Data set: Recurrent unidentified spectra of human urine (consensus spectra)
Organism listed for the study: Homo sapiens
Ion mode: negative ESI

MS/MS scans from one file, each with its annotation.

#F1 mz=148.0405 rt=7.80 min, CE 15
LARGE [15-100%]: [148.0403 [C8H6NO2- precursor]]
SMALL [0-15%]: [91.9313,120.0453 [C7H6NO- (loss of CO)],133.0168]
ID: Likely formula C8H7NO2 ([M-H]-, ion C8H6NO2-).

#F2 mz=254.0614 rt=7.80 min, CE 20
LARGE [15-100%]: [148.0768 [C9H10NO-],149.0720 [C8H9N2O-],173.0720 [C10H9N2O- (loss of H3NO2S)],190.0987 [C10H12N3O- (loss of O2S)],213.0340 [C8H9N2O3S- (loss of C2H3N)]]
SMALL [0-15%]: [61.9705,63.9624,79.9811,134.0609,254.0609 [C10H12N3O3S- precursor]]
ID: The ion is C10H12N3O3S-.

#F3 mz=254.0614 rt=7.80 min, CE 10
LARGE [15-100%]: [148.0768 [C9H10NO-],149.0720 [C8H9N2O-],190.0987 [C10H12N3O- (loss of O2S)],254.0607 [C10H12N3O3S- precursor]]
SMALL [0-15%]: [61.9703,79.9811,173.0720 [C10H9N2O- (loss of H3NO2S)],213.0340 [C8H9N2O3S- (loss of C2H3N)]]
ID: The ion is C10H12N3O3S-.
